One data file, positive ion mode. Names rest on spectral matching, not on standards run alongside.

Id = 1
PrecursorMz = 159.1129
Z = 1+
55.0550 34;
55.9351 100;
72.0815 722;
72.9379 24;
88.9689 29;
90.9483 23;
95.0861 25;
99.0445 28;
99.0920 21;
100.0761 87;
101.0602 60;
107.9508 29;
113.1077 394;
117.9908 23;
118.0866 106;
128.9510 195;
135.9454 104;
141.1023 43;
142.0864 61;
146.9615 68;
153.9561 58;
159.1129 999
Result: C7H15N2O2+; most likely C7H14N2O2 as [M+H]+. No structure assigned. Likely class: Carboxylic acids and derivatives. Eluted at 249 s.
Candidates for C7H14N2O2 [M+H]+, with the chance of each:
- CC(=N)NC(C(=O)O)C(C)C (in silico): 16%
- not listed: 84%
Fragment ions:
- 159.1129 precursor
- 142.0864 C7H12NO2+ (NH3 lost)
- 141.1023 C7H13N2O+ (H2O lost)
- 118.0866 C5H12NO2+ (C2H3N lost)
- 113.1077 C6H13N2+ (CH2O2 lost)
- 101.0602 C5H9O2+ (C2H6N2 lost)
- 100.0761 C5H10NO+ (C2H5NO lost)
- 72.0815 C4H10N+ (C3H5NO2 lost)
- 55.0550 C4H7+

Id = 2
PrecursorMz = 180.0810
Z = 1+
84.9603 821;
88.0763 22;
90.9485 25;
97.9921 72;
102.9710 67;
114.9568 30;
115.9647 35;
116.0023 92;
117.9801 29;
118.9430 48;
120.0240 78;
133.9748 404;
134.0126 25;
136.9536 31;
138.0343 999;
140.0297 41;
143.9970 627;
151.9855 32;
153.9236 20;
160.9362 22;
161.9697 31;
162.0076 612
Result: No confident match or formula. Eluted at 270 s.

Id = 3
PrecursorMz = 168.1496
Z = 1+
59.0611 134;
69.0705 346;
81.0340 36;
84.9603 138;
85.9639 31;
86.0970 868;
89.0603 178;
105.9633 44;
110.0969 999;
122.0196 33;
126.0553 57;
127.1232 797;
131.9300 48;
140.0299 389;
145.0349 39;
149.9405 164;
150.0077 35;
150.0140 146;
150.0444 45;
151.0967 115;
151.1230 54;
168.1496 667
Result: The ion is C9H18N3+. Eluted at 252 s.
Fragment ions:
- 168.1496 precursor
- 151.1230 C9H15N2+ (NH3 lost)
- 127.1232 C7H15N2+ (C2H3N lost)
- 110.0969 C7H12N+ (C2H6N2 lost)
- 86.0970 C5H12N+ (C4H6N2 lost)
- 69.0705 C5H9+ (C4H9N3 lost)
- 59.0611 C2H7N2+

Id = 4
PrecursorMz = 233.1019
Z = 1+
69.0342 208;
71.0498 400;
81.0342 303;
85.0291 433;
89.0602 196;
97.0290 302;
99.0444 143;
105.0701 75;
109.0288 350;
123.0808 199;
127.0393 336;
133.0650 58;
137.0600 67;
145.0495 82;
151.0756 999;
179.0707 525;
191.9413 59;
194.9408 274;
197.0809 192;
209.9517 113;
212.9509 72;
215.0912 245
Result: The ion is C10H17O6+. Eluted at 380 s.
Fragment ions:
- 215.0912 C10H15O5+ (H2O lost)
- 197.0809 C10H13O4+ (2 H2O lost)
- 179.0707 C10H11O3+ (3 H2O lost)
- 151.0756 C9H11O2+ (CH6O4 lost)
- 145.0495 C6H9O4+ (C4H8O2 lost)
- 137.0600 C8H9O2+ (C2H8O4 lost)
- 133.0650 C9H9O+
- 127.0393 C6H7O3+
- 123.0808 C8H11O+
- 109.0288 C6H5O2+
- 105.0701 C8H9+
- 99.0444 C5H7O2+
- 97.0290 C5H5O2+
- 89.0602 C4H9O2+
- 85.0291 C4H5O2+
- 81.0342 C5H5O+
- 71.0498 C4H7O+
- 69.0342 C4H5O+

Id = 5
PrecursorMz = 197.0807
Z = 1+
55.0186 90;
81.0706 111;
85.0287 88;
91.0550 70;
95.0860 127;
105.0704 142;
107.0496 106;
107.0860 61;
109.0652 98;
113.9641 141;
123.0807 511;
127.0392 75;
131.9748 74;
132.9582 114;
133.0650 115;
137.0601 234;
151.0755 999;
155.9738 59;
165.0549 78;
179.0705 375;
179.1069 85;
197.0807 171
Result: The ion is C10H13O4+. Possibly an in-source product of scan 4. Eluted at 382 s.
Fragment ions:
- 197.0807 precursor
- 179.0705 C10H11O3+ (H2O lost)
- 165.0549 C9H9O3+ (CH4O lost)
- 151.0755 C9H11O2+ (CH2O2 lost)
- 137.0601 C8H9O2+ (C2H4O2 lost)
- 133.0650 C9H9O+ (CH2O2 + H2O lost)
- 127.0392 C6H7O3+ (C4H6O lost)
- 123.0807 C8H11O+ (C2H2O3 lost)
- 109.0652 C7H9O+ (C3H4O3 lost)
- 107.0860 C8H11+ (C2H2O4 lost)
- 107.0496 C7H7O+ (C3H6O3 lost)
- 105.0704 C8H9+ (C2H4O4 lost)
- 95.0860 C7H11+
- 91.0550 C7H7+
- 85.0287 C4H5O2+
- 81.0706 C6H9+
- 55.0186 C3H3O+

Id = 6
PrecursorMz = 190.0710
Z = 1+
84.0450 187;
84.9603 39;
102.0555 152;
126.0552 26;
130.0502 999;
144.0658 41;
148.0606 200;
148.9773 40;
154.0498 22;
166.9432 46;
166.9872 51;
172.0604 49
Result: [M+H]+ of N-acetyl-dl-glutamic acid (C7H11NO5); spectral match. OC(=O)C(CCC(=O)O)N=C(C)O. Class: Organic acids and derivatives > Carboxylic acids and derivatives. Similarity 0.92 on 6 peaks. Eluted at 250 s.
Fragment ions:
- 172.0604 C7H10NO4+ (H2O lost)
- 148.0606 C5H10NO4+ (C2H2O lost)
- 144.0658 C6H10NO3+ (CH2O2 lost)
- 130.0502 C5H8NO3+ (C2H4O2 lost)
- 102.0555 C4H8NO2+ (C3H4O3 lost)
- 84.0450 C4H6NO+

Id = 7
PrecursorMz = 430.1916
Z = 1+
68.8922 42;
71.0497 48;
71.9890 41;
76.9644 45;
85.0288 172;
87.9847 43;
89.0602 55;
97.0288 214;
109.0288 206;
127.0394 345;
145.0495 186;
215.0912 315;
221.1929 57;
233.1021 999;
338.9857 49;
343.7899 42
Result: C16H32NO12+; most likely C16H28O12 as [M+NH4]+. No structure assigned. Likely class: Organooxygen compounds. Eluted at 386 s.
Candidates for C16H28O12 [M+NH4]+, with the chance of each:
- CC(C)C(=O)OCC1OC(OC2OC(CO)C(O)C(O)C2O)C(O)C(O)C1O: 12%
- CC(C)C(=O)OC1C(OC2OC(CO)C(O)C(O)C2O)OC(CO)C(O)C1O: 10%
- CC(C)C(=O)OCC1(OC2OC(CO)C(O)C(O)C2O)OC(CO)C(O)C1O: 8%
- CC(C)C(=O)OC1C(CO)OC(OC2(CO)OC(CO)C(O)C2O)C(O)C1O: 8%
- CCCC(=O)OCC1OC(OC2(CO)OC(CO)C(O)C2O)C(O)C(O)C1O: 8%
- not listed: 54%
Fragment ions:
- 233.1021 C10H17O6+
- 215.0912 C10H15O5+
- 145.0495 C6H9O4+
- 127.0394 C6H7O3+
- 109.0288 C6H5O2+
- 97.0288 C5H5O2+
- 89.0602 C4H9O2+
- 85.0288 C4H5O2+
- 71.0497 C4H7O+

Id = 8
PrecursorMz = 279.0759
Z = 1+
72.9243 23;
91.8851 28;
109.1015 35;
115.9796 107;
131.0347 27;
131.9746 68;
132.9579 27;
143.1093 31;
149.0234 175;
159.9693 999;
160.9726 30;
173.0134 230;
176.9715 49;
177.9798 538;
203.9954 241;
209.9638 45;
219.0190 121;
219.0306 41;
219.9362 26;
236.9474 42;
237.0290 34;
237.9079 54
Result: Unassigned. Eluted at 268 s.

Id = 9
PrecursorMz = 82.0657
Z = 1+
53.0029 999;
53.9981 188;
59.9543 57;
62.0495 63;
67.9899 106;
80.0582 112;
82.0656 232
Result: Unknown. Eluted at 300 s.

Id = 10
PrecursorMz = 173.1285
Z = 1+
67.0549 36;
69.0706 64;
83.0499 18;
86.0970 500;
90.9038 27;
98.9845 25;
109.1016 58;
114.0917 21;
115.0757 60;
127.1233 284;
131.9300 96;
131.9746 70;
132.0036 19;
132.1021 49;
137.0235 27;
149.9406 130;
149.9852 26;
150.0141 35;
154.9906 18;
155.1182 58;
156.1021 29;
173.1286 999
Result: C8H17N2O2+; most likely C8H16N2O2 as [M+H]+. No structure assigned. Likely class: Carboxylic acids and derivatives. Eluted at 251 s.
Candidates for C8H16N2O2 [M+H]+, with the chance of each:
- CC(N)=NC(CC(C)C)C(=O)O (in silico): 13%
- not listed: 87%
Fragment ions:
- 173.1286 precursor
- 156.1021 C8H14NO2+ (NH3 lost)
- 155.1182 C8H15N2O+ (H2O lost)
- 132.1021 C6H14NO2+ (C2H3N lost)
- 127.1233 C7H15N2+ (CH2O2 lost)
- 115.0757 C6H11O2+ (C2H6N2 lost)
- 114.0917 C6H12NO+ (C2H5NO lost)
- 86.0970 C5H12N+ (C3H5NO2 lost)
- 69.0706 C5H9+
- 67.0549 C5H7+

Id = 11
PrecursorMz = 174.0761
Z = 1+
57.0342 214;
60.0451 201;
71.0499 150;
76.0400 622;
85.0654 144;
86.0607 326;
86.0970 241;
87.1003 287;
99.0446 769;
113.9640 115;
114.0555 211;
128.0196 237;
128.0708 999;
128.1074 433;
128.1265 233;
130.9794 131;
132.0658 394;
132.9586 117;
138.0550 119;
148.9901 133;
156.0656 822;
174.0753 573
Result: C7H12NO4+; most likely C7H11NO4 as [M+H]+. No structure assigned. Eluted at 251 s.
Fragment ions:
- 174.0753 precursor
- 156.0656 C7H10NO3+ (H2O lost)
- 138.0550 C7H8NO2+ (2 H2O lost)
- 132.0658 C5H10NO3+ (C2H2O lost)
- 128.0708 C6H10NO2+ (CH2O2 lost)
- 114.0555 C5H8NO2+ (C2H4O2 lost)
- 99.0446 C5H7O2+ (C2H5NO2 lost)
- 86.0970 C5H12N+ (C2O4 lost)
- 86.0607 C4H8NO+ (C3H4O3 lost)
- 85.0654 C5H9O+ (C2H3NO3 lost)
- 76.0400 C2H6NO2+ (C5H6O2 lost)
- 71.0499 C4H7O+
- 60.0451 C2H6NO+
- 57.0342 C3H5O+

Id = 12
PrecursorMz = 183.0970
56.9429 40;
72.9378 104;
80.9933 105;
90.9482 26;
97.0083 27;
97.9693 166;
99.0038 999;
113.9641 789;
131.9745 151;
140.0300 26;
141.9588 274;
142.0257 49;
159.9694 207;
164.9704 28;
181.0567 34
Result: Unknown. Eluted at 272 s.

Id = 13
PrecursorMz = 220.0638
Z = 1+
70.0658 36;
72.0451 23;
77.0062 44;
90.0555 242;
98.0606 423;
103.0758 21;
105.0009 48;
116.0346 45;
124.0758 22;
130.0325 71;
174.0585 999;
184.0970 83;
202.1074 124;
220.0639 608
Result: C8H14NO4S+; most likely C8H13NO4S as [M+H]+. No structure assigned. Eluted at 367 s.
Fragment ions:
- 220.0639 precursor
- 174.0585 C7H12NO2S+ (CH2O2 lost)
- 130.0325 C5H8NOS+ (C3H6O3 lost)
- 116.0346 C4H6NO3+
- 105.0009 C3H5O2S+
- 98.0606 C5H8NO+
- 90.0555 C3H8NO2+
- 77.0062 C2H5OS+

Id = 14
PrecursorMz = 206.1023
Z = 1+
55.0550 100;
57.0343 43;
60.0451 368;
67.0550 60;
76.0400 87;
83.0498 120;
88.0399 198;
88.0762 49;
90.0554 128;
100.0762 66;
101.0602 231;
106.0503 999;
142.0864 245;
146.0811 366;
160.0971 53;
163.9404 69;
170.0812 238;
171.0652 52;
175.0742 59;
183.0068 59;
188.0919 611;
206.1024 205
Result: C8H16NO5+; most likely C8H15NO5 as [M+H]+. No structure assigned. Likely class: Carboxylic acids and derivatives. Eluted at 250 s.
Fragment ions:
- 206.1024 precursor
- 188.0919 C8H14NO4+ (H2O lost)
- 171.0652 C8H11O4+ (H2O + NH3 lost)
- 170.0812 C8H12NO3+ (2 H2O lost)
- 160.0971 C7H14NO3+ (CH2O2 lost)
- 146.0811 C6H12NO3+ (C2H4O2 lost)
- 142.0864 C7H12NO2+ (CH2O2 + H2O lost)
- 106.0503 C3H8NO3+
- 101.0602 C5H9O2+
- 100.0762 C5H10NO+
- 90.0554 C3H8NO2+
- 88.0762 C4H10NO+
- 88.0399 C3H6NO2+
- 83.0498 C5H7O+
- 76.0400 C2H6NO2+
- 67.0550 C5H7+
- 60.0451 C2H6NO+
- 57.0343 C3H5O+
- 55.0550 C4H7+

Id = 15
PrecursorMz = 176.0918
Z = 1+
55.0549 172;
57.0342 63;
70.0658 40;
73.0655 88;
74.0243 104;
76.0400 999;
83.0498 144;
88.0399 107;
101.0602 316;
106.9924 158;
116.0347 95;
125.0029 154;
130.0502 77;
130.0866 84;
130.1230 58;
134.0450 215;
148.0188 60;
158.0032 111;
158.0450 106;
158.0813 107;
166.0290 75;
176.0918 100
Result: C7H14NO4+; most likely C7H13NO4 as [M+H]+. No structure assigned. Likely class: Carboxylic acids and derivatives. Eluted at 250 s.
Candidates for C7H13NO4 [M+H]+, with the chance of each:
- Hydroxyvalerylglycine, O=C(O)CNC(=O)CCCCO: 9%
- 2-[(3-hydroxy-2-methylbutanoyl)amino]acetic acid, CC(O)C(C)C(=O)NCC(=O)O (in silico): 5%
- 3-hydroxypentanoyl glycine, CCC(O)CC(=O)NCC(=O)O (in silico): 3%
- CCCC(O)C(=O)NCC(=O)O (in silico): 3%
- not listed: 80%
Fragment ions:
- 176.0918 precursor
- 158.0813 C7H12NO3+ (H2O lost)
- 134.0450 C4H8NO4+ (C3H6 lost)
- 130.0866 C6H12NO2+ (CH2O2 lost)
- 130.0502 C5H8NO3+ (C2H6O lost)
- 116.0347 C4H6NO3+ (C3H8O lost)
- 101.0602 C5H9O2+ (C2H5NO2 lost)
- 88.0399 C3H6NO2+ (C4H8O2 lost)
- 83.0498 C5H7O+ (C2H7NO3 lost)
- 76.0400 C2H6NO2+
- 74.0243 C2H4NO2+
- 73.0655 C4H9O+
- 57.0342 C3H5O+
- 55.0549 C4H7+

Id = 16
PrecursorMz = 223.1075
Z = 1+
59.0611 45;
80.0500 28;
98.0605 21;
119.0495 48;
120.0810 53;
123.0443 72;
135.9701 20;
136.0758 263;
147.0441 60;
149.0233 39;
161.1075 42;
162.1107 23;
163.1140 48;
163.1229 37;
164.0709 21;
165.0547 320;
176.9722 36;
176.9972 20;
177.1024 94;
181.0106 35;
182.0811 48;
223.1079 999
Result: C11H15N2O3+; most likely C11H14N2O3 as [M+H]+. No structure assigned. Likely class: Carboxylic acids and derivatives. Eluted at 251 s.
Candidates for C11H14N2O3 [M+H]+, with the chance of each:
- CC(=N)NC(Cc1ccc(O)cc1)C(=O)O (in silico): 11%
- not listed: 89%
Fragment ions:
- 223.1079 precursor
- 182.0811 C9H12NO3+ (C2H3N lost)
- 177.1024 C10H13N2O+ (CH2O2 lost)
- 165.0547 C9H9O3+ (C2H6N2 lost)
- 164.0709 C9H10NO2+ (C2H5NO lost)
- 161.1075 C10H13N2+ (CH2O3 lost)
- 149.0233 C8H5O3+ (C3H10N2 lost)
- 147.0441 C9H7O2+ (C2H8N2O lost)
- 136.0758 C8H10NO+ (C3H5NO2 lost)
- 123.0443 C7H7O2+
- 120.0810 C8H10N+
- 119.0495 C8H7O+
- 98.0605 C5H8NO+
- 80.0500 C5H6N+
- 59.0611 C2H7N2+

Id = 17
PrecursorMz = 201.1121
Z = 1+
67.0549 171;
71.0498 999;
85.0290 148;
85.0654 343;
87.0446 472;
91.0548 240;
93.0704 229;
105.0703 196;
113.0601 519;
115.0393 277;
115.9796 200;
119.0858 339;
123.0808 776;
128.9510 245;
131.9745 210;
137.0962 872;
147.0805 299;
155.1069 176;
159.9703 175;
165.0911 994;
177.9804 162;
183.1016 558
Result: The ion is C10H17O4+. Eluted at 386 s.
Fragment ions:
- 183.1016 C10H15O3+ (H2O lost)
- 165.0911 C10H13O2+ (2 H2O lost)
- 155.1069 C9H15O2+ (CH2O2 lost)
- 147.0805 C10H11O+ (3 H2O lost)
- 137.0962 C9H13O+ (CH2O2 + H2O lost)
- 123.0808 C8H11O+ (C2H6O3 lost)
- 119.0858 C9H11+ (CH6O4 lost)
- 115.0393 C5H7O3+ (C5H10O lost)
- 113.0601 C6H9O2+ (C4H8O2 lost)
- 105.0703 C8H9+ (C2H8O4 lost)
- 93.0704 C7H9+
- 91.0548 C7H7+
- 87.0446 C4H7O2+
- 85.0654 C5H9O+
- 85.0290 C4H5O2+
- 71.0498 C4H7O+
- 67.0549 C5H7+

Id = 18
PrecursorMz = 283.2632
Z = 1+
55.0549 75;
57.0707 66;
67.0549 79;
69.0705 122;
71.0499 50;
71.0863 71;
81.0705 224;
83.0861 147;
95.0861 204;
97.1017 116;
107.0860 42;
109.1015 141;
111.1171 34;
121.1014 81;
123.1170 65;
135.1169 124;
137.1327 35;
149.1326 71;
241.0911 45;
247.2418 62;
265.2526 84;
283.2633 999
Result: C18H35O2+; most likely C18H34O2 as [M+H]+. No structure assigned. Eluted at 267 s.
Fragment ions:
- 283.2633 precursor
- 265.2526 C18H33O+ (H2O lost)
- 247.2418 C18H31+ (2 H2O lost)
- 149.1326 C11H17+
- 137.1327 C10H17+
- 135.1169 C10H15+
- 123.1170 C9H15+
- 121.1014 C9H13+
- 111.1171 C8H15+
- 109.1015 C8H13+
- 107.0860 C8H11+
- 97.1017 C7H13+
- 95.0861 C7H11+
- 83.0861 C6H11+
- 81.0705 C6H9+
- 71.0863 C5H11+
- 71.0499 C4H7O+
- 69.0705 C5H9+
- 67.0549 C5H7+
- 57.0707 C4H9+
- 55.0549 C4H7+

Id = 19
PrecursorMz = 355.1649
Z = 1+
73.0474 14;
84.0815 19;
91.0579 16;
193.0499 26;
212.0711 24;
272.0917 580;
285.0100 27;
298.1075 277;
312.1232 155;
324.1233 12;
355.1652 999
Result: C20H23N2O4+; most likely C20H22N2O4 as [M+H]+. No structure assigned. Eluted at 250 s.
Fragment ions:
- 355.1652 precursor
- 312.1232 C18H18NO4+ (C2H5N lost)
- 298.1075 C17H16NO4+ (C3H7N lost)
- 272.0917 C15H14NO4+ (C5H9N lost)
- 212.0711 C13H10NO2+
- 193.0499 C10H9O4+

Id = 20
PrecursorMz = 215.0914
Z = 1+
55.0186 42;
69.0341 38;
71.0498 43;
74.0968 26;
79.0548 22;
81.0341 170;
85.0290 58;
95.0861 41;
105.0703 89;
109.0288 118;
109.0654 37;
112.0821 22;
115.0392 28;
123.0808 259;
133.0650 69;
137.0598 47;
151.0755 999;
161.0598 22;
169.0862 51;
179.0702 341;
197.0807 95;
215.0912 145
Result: The ion is C10H15O5+. Eluted at 384 s.
Fragment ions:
- 215.0912 precursor
- 197.0807 C10H13O4+ (H2O lost)
- 179.0702 C10H11O3+ (2 H2O lost)
- 169.0862 C9H13O3+ (CH2O2 lost)
- 151.0755 C9H11O2+ (CH2O2 + H2O lost)
- 137.0598 C8H9O2+ (C2H6O3 lost)
- 133.0650 C9H9O+ (CH6O4 lost)
- 123.0808 C8H11O+ (C2H4O4 lost)
- 109.0288 C6H5O2+
- 105.0703 C8H9+
- 95.0861 C7H11+
- 85.0290 C4H5O2+
- 81.0341 C5H5O+
- 71.0498 C4H7O+
- 55.0186 C3H3O+

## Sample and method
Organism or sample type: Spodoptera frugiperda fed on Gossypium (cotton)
Instrument: Q Exactive
Preparation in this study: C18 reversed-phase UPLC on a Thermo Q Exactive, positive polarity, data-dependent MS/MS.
Material: larval faeces
Method: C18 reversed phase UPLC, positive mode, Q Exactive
Study: Massive Cotton pos gutcontent faeces
Accession: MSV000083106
